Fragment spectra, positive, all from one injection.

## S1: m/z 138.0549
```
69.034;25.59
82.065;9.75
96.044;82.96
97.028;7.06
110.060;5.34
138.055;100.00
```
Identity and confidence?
Ion formula C7H8NO2+; adduct and structure open. It comes off at 1.7 min.
Annotated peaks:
  69.034 C4H5O+ (C3H3NO lost)
  82.065 C5H8N+ (C2O2 lost)
  96.044 C5H6NO+ (C2H2O lost)
  97.028 C5H5O2+ (C2H3N lost)
  110.060 C6H8NO+ (CO lost)
  138.055 precursor

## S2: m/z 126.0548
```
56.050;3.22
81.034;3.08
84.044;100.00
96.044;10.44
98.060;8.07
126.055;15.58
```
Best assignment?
Ion formula C6H8NO2+; adduct and structure open. Possibly formed in the source. It comes off at 1.8 min.
Annotated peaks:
  84.044 C4H6NO+ (C2H2O lost)
  96.044 C5H6NO+ (CH2O lost)
  98.060 C5H8NO+ (CO lost)
  126.055 precursor

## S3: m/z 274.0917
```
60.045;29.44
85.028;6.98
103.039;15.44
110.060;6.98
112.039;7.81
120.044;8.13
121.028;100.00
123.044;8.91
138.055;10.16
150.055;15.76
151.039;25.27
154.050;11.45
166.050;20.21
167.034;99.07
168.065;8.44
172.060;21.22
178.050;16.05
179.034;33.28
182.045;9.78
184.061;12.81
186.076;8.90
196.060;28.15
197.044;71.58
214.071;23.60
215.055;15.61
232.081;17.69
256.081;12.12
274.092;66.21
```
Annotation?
Ion formula C11H16NO7+; adduct and structure open. Class: Organooxygen compounds. It comes off at 1.8 min.
Annotated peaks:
  60.045 C2H6NO+
  85.028 C4H5O2+
  103.039 C4H7O3+
  110.060 C6H8NO+
  112.039 C5H6NO2+
  120.044 C7H6NO+
  121.028 C7H5O2+
  123.044 C7H7O2+
  138.055 C7H8NO2+
  150.055 C8H8NO2+
  151.039 C8H7O3+
  154.050 C7H8NO3+
  166.050 C8H8NO3+
  167.034 C8H7O4+
  168.065 C8H10NO3+
  172.060 C7H10NO4+
  178.050 C9H8NO3+ (C2H8O4 lost)
  179.034 C9H7O4+ (C2H9NO3 lost)
  182.045 C8H8NO4+ (C3H8O3 lost)
  184.061 C8H10NO4+ (C3H6O3 lost)
  186.076 C8H12NO4+ (C3H4O3 lost)
  196.060 C9H10NO4+ (C2H6O3 lost)
  197.044 C9H9O5+ (C2H7NO2 lost)
  214.071 C9H12NO5+ (C2H4O2 lost)
  215.055 C9H11O6+ (C2H5NO lost)
  232.081 C9H14NO6+ (C2H2O lost)
  256.081 C11H14NO6+ (H2O lost)
  274.092 precursor

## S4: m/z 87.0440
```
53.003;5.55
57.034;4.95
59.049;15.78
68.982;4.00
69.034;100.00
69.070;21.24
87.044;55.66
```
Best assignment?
Ion formula C4H7O2+; adduct and structure open. It comes off at 1.6 min.
Annotated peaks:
  53.003 C3HO+ (CH6O lost)
  57.034 C3H5O+ (CH2O lost)
  59.049 C3H7O+ (CO lost)
  69.034 C4H5O+ (H2O lost)
  87.044 precursor

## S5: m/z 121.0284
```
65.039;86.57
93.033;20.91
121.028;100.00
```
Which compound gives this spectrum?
Ion formula C7H5O2+; adduct and structure open. Possibly formed in the source. It comes off at 1.7 min.
Annotated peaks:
  65.039 C5H5+ (C2O2 lost)
  93.033 C6H5O+ (CO lost)
  121.028 precursor

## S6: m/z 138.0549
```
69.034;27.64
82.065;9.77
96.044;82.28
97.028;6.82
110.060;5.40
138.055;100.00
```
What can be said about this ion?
Ion formula C7H8NO2+; adduct and structure open. It comes off at 1.8 min.
Annotated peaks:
  69.034 C4H5O+ (C3H3NO lost)
  82.065 C5H8N+ (C2O2 lost)
  96.044 C5H6NO+ (C2H2O lost)
  97.028 C5H5O2+ (C2H3N lost)
  110.060 C6H8NO+ (CO lost)
  138.055 precursor

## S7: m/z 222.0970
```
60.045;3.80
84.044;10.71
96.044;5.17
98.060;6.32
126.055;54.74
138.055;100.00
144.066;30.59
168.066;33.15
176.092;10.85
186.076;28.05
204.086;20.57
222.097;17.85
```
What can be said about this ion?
C8H15NO6, seen as [M+H]+. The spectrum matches N-acetylglucosamine, CC(=O)NC1C(O)OC(CO)C(O)C1O (MSI level 2). Could also be N-Acetyl-D-Mannosamine (CC(=O)NC(C=O)C(O)C(O)C(O)CO). It comes off at 1.8 min.
Annotated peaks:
  60.045 C2H6NO+
  84.044 C4H6NO+
  96.044 C5H6NO+
  98.060 C5H8NO+
  126.055 C6H8NO2+ (C2H8O4 lost)
  138.055 C7H8NO2+ (CH8O4 lost)
  144.066 C6H10NO3+ (C2H6O3 lost)
  168.066 C8H10NO3+ (3 H2O lost)
  186.076 C8H12NO4+ (2 H2O lost)
  204.086 C8H14NO5+ (H2O lost)
  222.097 precursor

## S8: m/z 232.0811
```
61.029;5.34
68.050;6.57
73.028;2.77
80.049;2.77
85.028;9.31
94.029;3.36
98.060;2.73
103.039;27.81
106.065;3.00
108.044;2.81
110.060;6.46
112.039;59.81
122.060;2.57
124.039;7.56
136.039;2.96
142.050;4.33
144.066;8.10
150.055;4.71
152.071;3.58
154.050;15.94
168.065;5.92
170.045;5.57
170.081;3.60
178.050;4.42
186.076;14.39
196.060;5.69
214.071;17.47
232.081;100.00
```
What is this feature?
Ion formula C9H14NO6+; adduct and structure open. It comes off at 1.7 min.
Annotated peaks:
  61.029 C2H5O2+
  68.050 C4H6N+
  73.028 C3H5O2+
  80.049 C5H6N+
  85.028 C4H5O2+
  94.029 C5H4NO+
  98.060 C5H8NO+
  103.039 C4H7O3+
  106.065 C7H8N+
  108.044 C6H6NO+
  110.060 C6H8NO+
  112.039 C5H6NO2+
  122.060 C7H8NO+
  124.039 C6H6NO2+
  136.039 C7H6NO2+ (C2H8O4 lost)
  142.050 C6H8NO3+ (C3H6O3 lost)
  144.066 C6H10NO3+ (C3H4O3 lost)
  150.055 C8H8NO2+ (CH6O4 lost)
  152.071 C8H10NO2+ (CH4O4 lost)
  154.050 C7H8NO3+ (C2H6O3 lost)
  168.065 C8H10NO3+ (CH2O2 + H2O lost)
  170.045 C7H8NO4+ (C2H6O2 lost)
  170.081 C8H12NO3+ (CH2O3 lost)
  178.050 C9H8NO3+ (3 H2O lost)
  186.076 C8H12NO4+ (CH2O2 lost)
  196.060 C9H10NO4+ (2 H2O lost)
  214.071 C9H12NO5+ (H2O lost)
  232.081 precursor

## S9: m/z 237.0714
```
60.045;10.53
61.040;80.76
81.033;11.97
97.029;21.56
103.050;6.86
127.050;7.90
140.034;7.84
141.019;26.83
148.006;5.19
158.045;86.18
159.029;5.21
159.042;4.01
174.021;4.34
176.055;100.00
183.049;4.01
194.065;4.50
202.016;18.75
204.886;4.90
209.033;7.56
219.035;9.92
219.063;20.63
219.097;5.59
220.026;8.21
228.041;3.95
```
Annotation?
Likely formula C7H12N2O7 ([M+H]+, ion C7H13N2O7+). It comes off at 1.7 min.
Annotated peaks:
  60.045 C2H6NO+
  81.033 C5H5O+
  97.029 C5H5O2+
  103.050 C3H7N2O2+
  127.050 C5H7N2O2+
  140.034 C6H6NO3+ (CH7NO4 lost)
  141.019 C6H5O4+ (CH8N2O3 lost)
  158.045 C6H8NO4+ (CH5NO3 lost)
  159.029 C6H7O5+ (CH6N2O2 lost)
  176.055 C6H10NO5+ (CH3NO2 lost)
  183.049 C5H11O7+ (C2H2N2 lost)
  194.065 C6H12NO6+ (HNCO lost)
Structure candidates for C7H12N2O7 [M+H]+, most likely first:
  0.14 NC(=O)NC1OC(C(=O)O)C(O)C(O)C1O (in silico)
  0.04 NC(=O)NC(=O)C1OC(O)C(O)C(O)C1O (in silico)
  0.82 other

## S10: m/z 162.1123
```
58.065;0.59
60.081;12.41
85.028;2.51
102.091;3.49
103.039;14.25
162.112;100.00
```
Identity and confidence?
Ion formula C7H16NO3+; adduct and structure open. It comes off at 1.6 min.
Annotated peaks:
  58.065 C3H8N+
  60.081 C3H10N+
  85.028 C4H5O2+ (C3H11NO lost)
  102.091 C5H12NO+ (C2H4O2 lost)
  103.039 C4H7O3+ (C3H9N lost)
  162.112 precursor

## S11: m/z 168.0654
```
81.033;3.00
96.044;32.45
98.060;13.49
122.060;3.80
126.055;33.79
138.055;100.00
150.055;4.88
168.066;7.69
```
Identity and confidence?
Level 3: related to the [M+H-2H2O]+ ion of N-acetylglucosamine, CC(=O)NC1C(O)OC(CO)C(O)C1O, with -H2O (-18.0106 Da). That gives C8H10NO3+. The formula is firmer than the structure. Possibly an in-source product of S7. It comes off at 1.8 min.
Annotated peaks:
  81.033 C5H5O+ (C3H5NO2 lost)
  96.044 C5H6NO+ (C3H4O2 lost)
  98.060 C5H8NO+ (C3H2O2 lost)
  126.055 C6H8NO2+ (C2H2O lost)
  138.055 C7H8NO2+ (CH2O lost)
  150.055 C8H8NO2+ (H2O lost)
  168.066 precursor

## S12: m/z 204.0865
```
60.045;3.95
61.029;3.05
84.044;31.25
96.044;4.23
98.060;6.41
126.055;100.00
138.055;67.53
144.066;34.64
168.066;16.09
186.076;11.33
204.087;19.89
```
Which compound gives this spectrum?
Ion formula C8H14NO5+; adduct and structure open. Class: Organooxygen compounds. It comes off at 1.8 min.
Annotated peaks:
  84.044 C4H6NO+
  96.044 C5H6NO+
  98.060 C5H8NO+
  126.055 C6H8NO2+ (C2H6O3 lost)
  138.055 C7H8NO2+ (CH6O3 lost)
  144.066 C6H10NO3+ (C2H4O2 lost)
  168.066 C8H10NO3+ (2 H2O lost)
  186.076 C8H12NO4+ (H2O lost)
  204.087 precursor

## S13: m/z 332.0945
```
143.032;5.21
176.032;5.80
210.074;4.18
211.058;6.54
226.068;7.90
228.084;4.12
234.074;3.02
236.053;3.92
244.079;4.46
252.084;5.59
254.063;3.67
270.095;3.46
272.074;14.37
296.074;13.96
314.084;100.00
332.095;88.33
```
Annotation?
[M+Na]+ of N-acetylneuraminate (C11H19NO9); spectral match. CC(=O)NC1C(O)CC(O)(C(=O)O)OC1C(O)C(O)CO. It comes off at 1.8 min.
Annotated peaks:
  143.032 C4H8NaO4+
  210.074 C8H13NNaO4+
  211.058 C8H12NaO5+
  226.068 C8H13NNaO5+
  228.084 C8H15NNaO5+
  244.079 C8H15NNaO6+ (C3H4O3 lost)
  252.084 C10H15NNaO5+ (CH4O4 lost)
  254.063 C9H13NNaO6+ (C2H6O3 lost)
  270.095 C10H17NNaO6+ (CH2O3 lost)
  272.074 C9H15NNaO7+ (C2H4O2 lost)
  314.084 C11H17NNaO8+ (H2O lost)
  332.095 precursor

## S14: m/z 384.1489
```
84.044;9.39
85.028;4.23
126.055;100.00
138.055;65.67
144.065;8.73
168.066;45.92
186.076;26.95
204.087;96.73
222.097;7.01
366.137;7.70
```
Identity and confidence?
Gal.beta.1-4GlcNAc, C14H25NO11, [M+H]+, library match (level 2). SMILES CC(=O)NC1C(O)OC(CO)C(OC2OC(CO)C(O)C(O)C2O)C1O Ambiguous: Glycan Lacto-N-biose (CC(=O)NC1C(O)OC(CO)C(O)C1OC1OC(CO)C(O)C(O)C1O) fits too. Belongs to Organic oxygen compounds / Organooxygen compounds. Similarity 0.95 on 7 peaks. It comes off at 1.8 min.
Annotated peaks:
  126.055 C6H8NO2+
  138.055 C7H8NO2+
  144.065 C6H10NO3+
  168.066 C8H10NO3+
  186.076 C8H12NO4+
  204.087 C8H14NO5+
  222.097 C8H16NO6+

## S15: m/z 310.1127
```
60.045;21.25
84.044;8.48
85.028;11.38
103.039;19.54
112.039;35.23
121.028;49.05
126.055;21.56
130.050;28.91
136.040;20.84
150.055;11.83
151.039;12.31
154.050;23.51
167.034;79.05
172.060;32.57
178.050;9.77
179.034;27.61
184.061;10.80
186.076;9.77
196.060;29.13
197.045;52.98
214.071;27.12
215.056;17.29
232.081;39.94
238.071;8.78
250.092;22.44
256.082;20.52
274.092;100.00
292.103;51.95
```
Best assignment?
Neutral formula C11H19NO9 ([M+H]+); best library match N-acetylneuraminate, SMILES C1C(O)C(NC(C)=O)C(C(O)C(O)CO)OC1(O)C(=O)O. Ambiguous: Aceneuramic acid (CC(=O)NC(C(O)CC(=O)C(=O)O)C(O)C(O)C(O)CO) fits too. (Organic oxygen compounds > Organooxygen compounds). It comes off at 1.8 min.
Annotated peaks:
  60.045 C2H6NO+
  84.044 C4H6NO+
  85.028 C4H5O2+
  103.039 C4H7O3+
  112.039 C5H6NO2+
  121.028 C7H5O2+
  126.055 C6H8NO2+
  130.050 C5H8NO3+
  136.040 C7H6NO2+
  150.055 C8H8NO2+
  151.039 C8H7O3+
  154.050 C7H8NO3+
  167.034 C8H7O4+
  172.060 C7H10NO4+
  178.050 C9H8NO3+
  179.034 C9H7O4+
  184.061 C8H10NO4+
  186.076 C8H12NO4+
  196.060 C9H10NO4+
  197.045 C9H9O5+
  214.071 C9H12NO5+ (C2H8O4 lost)
  215.056 C9H11O6+ (C2H9NO3 lost)
  232.081 C9H14NO6+ (C2H6O3 lost)
  238.071 C11H12NO5+ (H8O4 lost)
  250.092 C9H16NO7+ (C2H4O2 lost)
  256.082 C11H14NO6+ (3 H2O lost)
  274.092 C11H16NO7+ (2 H2O lost)
  292.103 C11H18NO8+ (H2O lost)

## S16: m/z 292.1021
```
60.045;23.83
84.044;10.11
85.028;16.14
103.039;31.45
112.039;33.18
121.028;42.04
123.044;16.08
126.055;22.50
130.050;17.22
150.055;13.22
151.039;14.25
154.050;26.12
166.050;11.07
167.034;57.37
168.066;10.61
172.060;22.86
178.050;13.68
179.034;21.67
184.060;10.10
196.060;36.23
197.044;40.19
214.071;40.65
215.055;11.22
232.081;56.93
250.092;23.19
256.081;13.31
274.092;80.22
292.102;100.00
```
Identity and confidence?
Ion formula C11H18NO8+; adduct and structure open. It comes off at 1.8 min.
Annotated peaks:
  60.045 C2H6NO+
  84.044 C4H6NO+
  85.028 C4H5O2+
  103.039 C4H7O3+
  112.039 C5H6NO2+
  121.028 C7H5O2+
  123.044 C7H7O2+
  126.055 C6H8NO2+
  130.050 C5H8NO3+
  150.055 C8H8NO2+
  151.039 C8H7O3+
  154.050 C7H8NO3+
  166.050 C8H8NO3+
  167.034 C8H7O4+
  168.066 C8H10NO3+
  172.060 C7H10NO4+
  178.050 C9H8NO3+
  179.034 C9H7O4+
  184.060 C8H10NO4+
  196.060 C9H10NO4+ (C2H8O4 lost)
  197.044 C9H9O5+ (C2H9NO3 lost)
  214.071 C9H12NO5+ (C2H6O3 lost)
  215.055 C9H11O6+ (C2H7NO2 lost)
  232.081 C9H14NO6+ (C2H4O2 lost)
  250.092 C9H16NO7+ (C2H2O lost)
  256.081 C11H14NO6+ (2 H2O lost)
  274.092 C11H16NO7+ (H2O lost)
  292.102 precursor

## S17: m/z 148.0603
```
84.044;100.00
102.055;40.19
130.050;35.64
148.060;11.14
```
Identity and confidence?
C5H9NO4, seen as [M+H]+. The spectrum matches glutamic acid, NC(CCC(=O)O)C(=O)O (MSI level 2). It comes off at 1.7 min.
Annotated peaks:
  84.044 C4H6NO+ (CH2O2 + H2O lost)
  102.055 C4H8NO2+ (CH2O2 lost)
  130.050 C5H8NO3+ (H2O lost)
  148.060 precursor

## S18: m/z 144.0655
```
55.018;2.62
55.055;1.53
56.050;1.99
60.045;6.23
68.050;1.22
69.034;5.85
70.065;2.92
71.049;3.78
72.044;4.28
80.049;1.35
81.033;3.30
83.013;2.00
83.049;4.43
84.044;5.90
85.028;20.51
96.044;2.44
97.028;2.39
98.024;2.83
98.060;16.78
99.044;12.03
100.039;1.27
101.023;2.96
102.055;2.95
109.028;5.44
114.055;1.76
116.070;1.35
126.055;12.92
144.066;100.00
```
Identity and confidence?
Ion formula C6H10NO3+; adduct and structure open. Possibly formed in the source. It comes off at 1.8 min.
Annotated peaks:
  55.018 C3H3O+ (C3H7NO2 lost)
  55.055 C4H7+ (C2H3NO3 lost)
  56.050 C3H6N+ (C3H4O3 lost)
  60.045 C2H6NO+ (C4H4O2 lost)
  68.050 C4H6N+ (C2H4O3 lost)
  69.034 C4H5O+ (C2H5NO2 lost)
  70.065 C4H8N+ (C2H2O3 lost)
  71.049 C4H7O+ (C2H3NO2 lost)
  72.044 C3H6NO+ (C3H4O2 lost)
  80.049 C5H6N+ (CH2O2 + H2O lost)
  81.033 C5H5O+ (CH5NO2 lost)
  83.013 C4H3O2+ (C2H7NO lost)
  83.049 C5H7O+ (CH3NO2 lost)
  84.044 C4H6NO+ (C2H4O2 lost)
  85.028 C4H5O2+ (C2H5NO lost)
  96.044 C5H6NO+ (CH4O2 lost)
  97.028 C5H5O2+ (CH5NO lost)
  98.024 C4H4NO2+ (C2H6O lost)
  98.060 C5H8NO+ (CH2O2 lost)
  99.044 C5H7O2+ (CH3NO lost)
  100.039 C4H6NO2+ (C2H4O lost)
  101.023 C4H5O3+ (C2H5N lost)
  102.055 C4H8NO2+ (C2H2O lost)
  109.028 C6H5O2+ (H2O + NH3 lost)
  114.055 C5H8NO2+ (CH2O lost)
  116.070 C5H10NO2+ (CO lost)
  126.055 C6H8NO2+ (H2O lost)
  144.066 precursor

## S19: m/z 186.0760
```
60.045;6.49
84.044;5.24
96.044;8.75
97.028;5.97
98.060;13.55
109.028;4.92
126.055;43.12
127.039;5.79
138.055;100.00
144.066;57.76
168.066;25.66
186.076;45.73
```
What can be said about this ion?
Ion formula C8H12NO4+; adduct and structure open. Class: Organooxygen compounds. Possibly formed in the source. It comes off at 1.8 min.
Annotated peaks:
  60.045 C2H6NO+
  84.044 C4H6NO+
  96.044 C5H6NO+ (C3H6O3 lost)
  97.028 C5H5O2+ (C3H7NO2 lost)
  98.060 C5H8NO+ (C3H4O3 lost)
  109.028 C6H5O2+ (C2H7NO2 lost)
  126.055 C6H8NO2+ (C2H4O2 lost)
  127.039 C6H7O3+ (C2H5NO lost)
  138.055 C7H8NO2+ (CH4O2 lost)
  144.066 C6H10NO3+ (C2H2O lost)
  168.066 C8H10NO3+ (H2O lost)
  186.076 precursor

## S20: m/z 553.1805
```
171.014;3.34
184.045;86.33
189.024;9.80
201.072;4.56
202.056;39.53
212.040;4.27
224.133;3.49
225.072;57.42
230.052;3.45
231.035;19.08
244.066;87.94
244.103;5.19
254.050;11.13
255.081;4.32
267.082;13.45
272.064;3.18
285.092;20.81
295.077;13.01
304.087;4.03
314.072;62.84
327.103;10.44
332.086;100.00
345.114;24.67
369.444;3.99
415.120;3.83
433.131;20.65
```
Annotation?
Unknown. It comes off at 1.7 min.

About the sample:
Organism or sample type: Homo sapiens
This injection: method: LC-MS/MS positive, data-dependent MS2 setting IE0; material: meconium
Dataset: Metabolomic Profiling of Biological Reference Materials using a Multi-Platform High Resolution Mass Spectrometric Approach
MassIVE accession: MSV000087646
